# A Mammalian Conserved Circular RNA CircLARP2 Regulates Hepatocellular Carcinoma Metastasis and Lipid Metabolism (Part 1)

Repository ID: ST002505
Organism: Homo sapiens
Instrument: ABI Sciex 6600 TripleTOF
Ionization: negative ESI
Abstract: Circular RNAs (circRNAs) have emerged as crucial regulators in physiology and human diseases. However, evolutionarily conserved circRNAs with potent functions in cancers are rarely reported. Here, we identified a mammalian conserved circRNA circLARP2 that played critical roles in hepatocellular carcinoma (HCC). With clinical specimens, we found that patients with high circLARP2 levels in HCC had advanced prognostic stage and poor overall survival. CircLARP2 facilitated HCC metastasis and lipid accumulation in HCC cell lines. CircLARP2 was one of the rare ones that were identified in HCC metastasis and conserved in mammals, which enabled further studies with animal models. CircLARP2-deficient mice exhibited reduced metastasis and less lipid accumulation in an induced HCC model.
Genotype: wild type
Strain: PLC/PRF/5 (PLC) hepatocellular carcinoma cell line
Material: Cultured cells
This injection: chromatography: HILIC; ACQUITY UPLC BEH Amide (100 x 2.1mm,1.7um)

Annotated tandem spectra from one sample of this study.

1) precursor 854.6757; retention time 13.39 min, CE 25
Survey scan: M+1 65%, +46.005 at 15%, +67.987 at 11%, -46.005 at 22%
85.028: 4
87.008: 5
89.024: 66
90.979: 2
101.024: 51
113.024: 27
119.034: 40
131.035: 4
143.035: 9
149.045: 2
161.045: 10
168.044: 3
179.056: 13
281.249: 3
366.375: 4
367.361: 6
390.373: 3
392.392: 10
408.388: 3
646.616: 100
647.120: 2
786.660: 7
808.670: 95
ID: Ion formula C49H92NO10-; adduct and structure open. Confidence 1.00.
Annotated peaks: 87.008 C3H3O3-; 131.035 C5H7O4-; 143.035 C6H7O4-; 161.045 C6H9O5-; 179.056 C6H11O6-; 392.392 C26H50NO-; 646.616 C42H80NO3-; 808.670 C48H90NO8- loss of CH2O2

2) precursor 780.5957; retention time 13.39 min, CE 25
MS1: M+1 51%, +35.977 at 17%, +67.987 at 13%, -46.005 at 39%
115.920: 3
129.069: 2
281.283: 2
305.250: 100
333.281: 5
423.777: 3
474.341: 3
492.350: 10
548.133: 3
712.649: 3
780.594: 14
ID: Ion formula C45H83NO7P-; adduct and structure open. Likely class: Glycerophospholipids. Confidence 0.93.
Annotated peaks: 305.250 C20H33O2-; 333.281 C22H37O2-; 780.594 C45H83NO7P- precursor

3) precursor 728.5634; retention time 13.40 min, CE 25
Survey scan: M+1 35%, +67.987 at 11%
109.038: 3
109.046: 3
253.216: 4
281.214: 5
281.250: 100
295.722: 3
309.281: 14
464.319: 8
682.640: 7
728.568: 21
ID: Ion C41H79NO7P-, likely [M-H]- of C41H80NO7P; structure open. Likely class: Glycerophospholipids. Confidence 0.97.
Annotated peaks: 281.250 C18H33O2-; 309.281 C20H37O2-; 728.568 C41H79NO7P- precursor

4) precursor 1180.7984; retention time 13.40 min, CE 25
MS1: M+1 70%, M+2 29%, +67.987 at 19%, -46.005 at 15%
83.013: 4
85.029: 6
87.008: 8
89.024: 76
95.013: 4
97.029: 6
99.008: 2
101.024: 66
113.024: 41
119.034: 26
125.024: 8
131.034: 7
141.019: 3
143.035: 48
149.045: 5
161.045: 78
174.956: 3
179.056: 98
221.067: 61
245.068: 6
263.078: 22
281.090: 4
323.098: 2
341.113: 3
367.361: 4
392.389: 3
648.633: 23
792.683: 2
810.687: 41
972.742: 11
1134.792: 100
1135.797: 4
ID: Ion formula C61H114NO20-; adduct and structure open. Likely class: Sphingolipids. Confidence 0.98.
Annotated peaks: 97.029 C5H5O2-; 125.024 C6H5O3-; 131.034 C5H7O4-; 143.035 C6H7O4-; 149.045 C5H9O5-; 161.045 C6H9O5-; 179.056 C6H11O6-; 221.067 C8H13O7-; 245.068 C10H13O7-; 263.078 C10H15O8-; 810.687 C48H92NO8-; 1134.792 C60H112NO18- loss of CH2O2

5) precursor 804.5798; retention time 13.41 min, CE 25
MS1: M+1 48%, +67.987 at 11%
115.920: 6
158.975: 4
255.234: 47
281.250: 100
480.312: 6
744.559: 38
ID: Level 3: PC 16:0_18:1 | C42H82NO8P | [M+HCOO]-. Double-bond positions are not determined.
Annotated peaks: 255.234 C16H31O2-; 281.250 C18H33O2-; 480.312 C23H47NO7P-; 744.559 C41H79NO8P- loss of C2H4O2

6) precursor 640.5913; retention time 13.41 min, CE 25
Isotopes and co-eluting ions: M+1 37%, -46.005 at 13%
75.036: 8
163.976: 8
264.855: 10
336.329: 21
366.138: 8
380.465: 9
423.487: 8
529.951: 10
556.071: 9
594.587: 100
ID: Ion formula C39H78NO5-; adduct and structure open. Likely class: Sphingolipids. Confidence 0.95.
Annotated peaks: 336.329 C22H42NO-; 594.587 C38H76NO3- loss of CH2O2

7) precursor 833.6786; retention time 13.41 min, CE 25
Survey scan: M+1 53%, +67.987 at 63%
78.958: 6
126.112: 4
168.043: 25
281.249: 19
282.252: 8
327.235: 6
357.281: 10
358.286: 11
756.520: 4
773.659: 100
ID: SM 40:0;O2, C45H93N2O6P, [M+HCOO]-; sphingomyelin by its class-specific fragments. Sum composition; the individual chains are not resolved.
Annotated peaks: 78.958 O3P-; 168.043 C4H11NO4P-; 281.249 C18H33O2-; 357.281 C24H37O2-

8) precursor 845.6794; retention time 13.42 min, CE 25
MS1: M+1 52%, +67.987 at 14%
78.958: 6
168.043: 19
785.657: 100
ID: SM 41:1;O2, C46H93N2O6P, [M+HCOO]-; sphingomyelin by its class-specific fragments.
Annotated peaks: 168.043 C4H11NO4P-; 785.657 C45H90N2O6P- loss of C2H4O2

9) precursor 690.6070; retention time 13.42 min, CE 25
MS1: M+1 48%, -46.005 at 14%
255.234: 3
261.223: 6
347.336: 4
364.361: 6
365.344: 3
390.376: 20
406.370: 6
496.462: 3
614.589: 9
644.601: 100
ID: Ion formula C43H80NO5-; adduct and structure open. Confidence 1.00.
Annotated peaks: 261.223 C18H29O-; 390.376 C26H48NO-; 406.370 C26H48NO2-; 614.589 C41H76NO2- loss of C2H4O3; 644.601 C42H78NO3- loss of CH2O2

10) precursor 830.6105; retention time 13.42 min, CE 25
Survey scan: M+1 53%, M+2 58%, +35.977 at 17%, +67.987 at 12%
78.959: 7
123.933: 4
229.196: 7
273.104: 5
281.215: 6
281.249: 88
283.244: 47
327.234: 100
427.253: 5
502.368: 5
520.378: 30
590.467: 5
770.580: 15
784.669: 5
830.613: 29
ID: Ion C49H85NO7P-, likely [M-H]- of C49H86NO7P; structure open. Likely class: Glycerophospholipids. Confidence 0.97.
Annotated peaks: 78.959 O3P-; 229.196 C17H25-; 281.249 C18H33O2-; 283.244 C21H31-; 327.234 C22H31O2-; 502.368 C27H53NO5P-; 520.378 C27H55NO6P-; 830.613 C49H85NO7P- precursor

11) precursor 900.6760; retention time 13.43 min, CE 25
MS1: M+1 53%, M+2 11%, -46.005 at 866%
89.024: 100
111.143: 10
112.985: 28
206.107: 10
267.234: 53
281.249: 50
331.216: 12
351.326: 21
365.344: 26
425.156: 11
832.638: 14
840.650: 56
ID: Lipid: PC 17:1_24:1 (C49H94NO8P, [M+HCOO]-). Double-bond positions are not determined.
Annotated peaks: 267.234 C17H31O2-; 281.249 C18H33O2-; 331.216 C20H29NO3-•; 365.344 C24H45O2-; 840.650 C48H91NO8P- loss of C2H4O2

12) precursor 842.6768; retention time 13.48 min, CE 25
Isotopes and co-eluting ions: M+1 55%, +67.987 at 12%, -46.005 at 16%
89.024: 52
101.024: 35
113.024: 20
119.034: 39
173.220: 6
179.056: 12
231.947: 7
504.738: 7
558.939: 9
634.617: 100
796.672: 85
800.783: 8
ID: Ion formula C48H92NO10-; adduct and structure open. Confidence 0.99.
Annotated peaks: 101.024 C4H5O3-; 113.024 C5H5O3-; 179.056 C6H11O6-; 634.617 C41H80NO3-; 796.672 C47H90NO8- loss of CH2O2

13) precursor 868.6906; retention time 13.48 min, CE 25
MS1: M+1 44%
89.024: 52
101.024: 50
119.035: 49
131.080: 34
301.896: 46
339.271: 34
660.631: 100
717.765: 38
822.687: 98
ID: Ion formula C50H94NO10-; adduct and structure open. Confidence 0.99.
Annotated peaks: 89.024 C3H5O3-; 119.035 C4H7O4-; 339.271 C24H35O-; 660.631 C43H82NO3-; 822.687 C49H92NO8- loss of CH2O2

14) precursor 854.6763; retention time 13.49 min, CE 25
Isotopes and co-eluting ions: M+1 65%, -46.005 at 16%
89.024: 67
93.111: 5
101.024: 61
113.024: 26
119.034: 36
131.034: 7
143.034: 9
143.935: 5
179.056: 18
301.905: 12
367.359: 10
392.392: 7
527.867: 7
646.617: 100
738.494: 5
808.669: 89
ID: Ion formula C49H92NO10-; adduct and structure open. Confidence 1.00.
Annotated peaks: 113.024 C5H5O3-; 143.034 C6H7O4-; 179.056 C6H11O6-; 367.359 C24H47O2-; 646.617 C42H80NO3-; 808.669 C48H90NO8- loss of CH2O2

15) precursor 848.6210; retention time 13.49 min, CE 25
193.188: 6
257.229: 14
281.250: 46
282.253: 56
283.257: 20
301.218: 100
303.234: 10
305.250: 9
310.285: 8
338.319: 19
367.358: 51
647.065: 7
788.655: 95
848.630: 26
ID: Ion C49H87NO8P-, likely [M-H]- of C49H88NO8P; structure open. Likely class: Glycerophospholipids. Confidence 0.94.
Annotated peaks: 257.229 C19H29-; 281.250 C18H33O2-; 301.218 C20H29O2-; 303.234 C20H31O2-; 305.250 C20H33O2-; 367.358 C24H47O2-

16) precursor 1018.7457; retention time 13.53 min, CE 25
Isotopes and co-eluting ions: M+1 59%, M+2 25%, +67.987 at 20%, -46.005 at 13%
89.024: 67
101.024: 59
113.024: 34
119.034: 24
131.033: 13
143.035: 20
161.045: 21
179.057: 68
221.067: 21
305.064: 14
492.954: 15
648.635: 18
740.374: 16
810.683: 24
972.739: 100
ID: Ion formula C55H104NO15-; adduct and structure open. Likely class: Sphingolipids. Confidence 0.99.
Annotated peaks: 89.024 C3H5O3-; 101.024 C4H5O3-; 143.035 C6H7O4-; 161.045 C6H9O5-; 179.057 C6H11O6-; 221.067 C8H13O7-; 810.683 C48H92NO8-; 972.739 C54H102NO13- loss of CH2O2

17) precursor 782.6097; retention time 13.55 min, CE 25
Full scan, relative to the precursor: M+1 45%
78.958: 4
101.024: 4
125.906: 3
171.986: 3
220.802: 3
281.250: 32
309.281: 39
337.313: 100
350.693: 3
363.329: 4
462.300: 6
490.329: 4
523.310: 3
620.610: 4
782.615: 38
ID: Ion C45H85NO7P-, likely [M-H]- of C45H86NO7P; structure open. Likely class: Glycerophospholipids. Confidence 0.98.
Annotated peaks: 281.250 C18H33O2-; 309.281 C20H37O2-; 337.313 C22H41O2-; 462.300 C23H45NO6P-; 782.615 C45H85NO7P- precursor

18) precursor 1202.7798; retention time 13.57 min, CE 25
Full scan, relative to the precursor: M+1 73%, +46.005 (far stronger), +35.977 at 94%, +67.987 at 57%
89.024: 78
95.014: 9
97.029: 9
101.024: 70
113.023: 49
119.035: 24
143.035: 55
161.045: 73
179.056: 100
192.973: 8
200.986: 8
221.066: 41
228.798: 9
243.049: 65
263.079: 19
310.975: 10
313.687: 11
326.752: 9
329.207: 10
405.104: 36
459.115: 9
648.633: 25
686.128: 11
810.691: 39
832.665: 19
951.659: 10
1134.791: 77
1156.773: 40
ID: Ion formula C61H113NNaO20-; adduct and structure open. This ion alone may not settle the call. Confidence 0.96.
Annotated peaks: 95.014 C5H3O2-; 97.029 C5H5O2-; 101.024 C4H5O3-; 119.035 C4H7O4-; 143.035 C6H7O4-; 161.045 C6H9O5-; 179.056 C6H11O6-; 243.049 C8H12NaO7-; 263.079 C10H15O8-; 310.975 C4H7O16-; 405.104 C16H21O12-; 459.115 C19H23O13-; 832.665 C48H91NNaO8-; 1156.773 C60H111NNaO18- loss of CH2O2
